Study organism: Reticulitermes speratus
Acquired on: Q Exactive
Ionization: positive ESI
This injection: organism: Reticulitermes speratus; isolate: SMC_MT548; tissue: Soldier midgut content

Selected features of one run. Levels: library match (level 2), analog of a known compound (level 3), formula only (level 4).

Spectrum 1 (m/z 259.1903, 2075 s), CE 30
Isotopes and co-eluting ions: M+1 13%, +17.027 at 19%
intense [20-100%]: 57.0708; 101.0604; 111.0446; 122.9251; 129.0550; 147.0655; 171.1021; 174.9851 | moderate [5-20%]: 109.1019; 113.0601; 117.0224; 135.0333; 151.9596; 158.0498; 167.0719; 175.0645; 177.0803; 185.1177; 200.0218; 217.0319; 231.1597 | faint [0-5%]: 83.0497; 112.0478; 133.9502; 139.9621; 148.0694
C14H26O4, [M+H]+: dibutyladipate or an isomer (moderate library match). C(CCCC(=O)OCCCC)C(=O)OCCCC. Belongs to Lipids and lipid-like molecules / Fatty Acyls.
Assigned peaks: 83.0497 C5H7O+; 101.0604 C5H9O2+; 111.0446 C6H7O2+; 129.0550 C6H9O3+; 147.0655 C6H11O4+; 185.1177 C10H17O3+ loss of C4H10O

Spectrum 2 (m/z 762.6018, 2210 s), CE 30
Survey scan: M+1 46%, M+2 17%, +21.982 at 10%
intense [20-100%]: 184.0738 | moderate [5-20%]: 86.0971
Lipid: PC 34:0 (C42H84NO8P, [M+H]+). Only the total of carbons and double bonds is known.
Assigned peaks: 86.0971 C5H12N+; 184.0738 C5H15NO4P+

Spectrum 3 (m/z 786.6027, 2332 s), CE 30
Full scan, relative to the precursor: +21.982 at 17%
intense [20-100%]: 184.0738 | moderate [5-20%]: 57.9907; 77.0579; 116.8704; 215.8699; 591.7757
Lipid: PC 36:2 (C44H84NO8P, [M+H]+).
Assigned peaks: 184.0738 C5H15NO4P+

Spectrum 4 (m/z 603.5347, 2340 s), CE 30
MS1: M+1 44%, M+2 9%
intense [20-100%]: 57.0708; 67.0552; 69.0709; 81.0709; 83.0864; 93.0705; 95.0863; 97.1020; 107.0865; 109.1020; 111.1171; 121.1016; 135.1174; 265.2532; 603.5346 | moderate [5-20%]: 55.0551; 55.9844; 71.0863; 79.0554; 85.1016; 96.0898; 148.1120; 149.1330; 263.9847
C39H71O4+; most likely C39H72O5 as [M+H-H2O]+. No structure assigned. Class: Glycerolipids. Confidence 0.94.
Assigned peaks: 55.0551 C4H7+; 57.0708 C4H9+; 67.0552 C5H7+; 69.0709 C5H9+; 71.0863 C5H11+; 79.0554 C6H7+; 81.0709 C6H9+; 83.0864 C6H11+; 85.1016 C6H13+; 93.0705 C7H9+; 95.0863 C7H11+; 97.1020 C7H13+; 107.0865 C8H11+; 109.1020 C8H13+; 111.1171 C8H15+; 121.1016 C9H13+; 135.1174 C10H15+; 149.1330 C11H17+; 265.2532 C18H33O+; 603.5346 C39H71O4+ (precursor)

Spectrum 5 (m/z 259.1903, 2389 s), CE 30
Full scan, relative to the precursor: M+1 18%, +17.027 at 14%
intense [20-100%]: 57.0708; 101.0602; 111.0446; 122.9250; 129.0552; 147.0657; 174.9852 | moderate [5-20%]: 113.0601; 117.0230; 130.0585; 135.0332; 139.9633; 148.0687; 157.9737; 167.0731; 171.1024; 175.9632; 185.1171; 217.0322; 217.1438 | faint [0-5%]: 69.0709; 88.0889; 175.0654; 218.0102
C14H27O4+; most likely C14H26O4 as [M+H]+. No structure assigned. Confidence 0.97.
Possible structures for C14H26O4 [M+H]+ (probability): Diisobutyl adipate, CC(C)COC(=O)CCCCC(=O)OCC(C)C, p=49%; dibutyladipate, CCCCOC(=O)CCCCC(=O)OCCCC, p=13%; not listed, p=38%
Assigned peaks: 57.0708 C4H9+; 69.0709 C5H9+; 101.0602 C5H9O2+; 111.0446 C6H7O2+; 113.0601 C6H9O2+; 129.0552 C6H9O3+; 147.0657 C6H11O4+; 171.1024 C9H15O3+ loss of C5H12O; 185.1171 C10H17O3+ loss of C4H10O; 217.1438 C11H21O4+ loss of C3H6
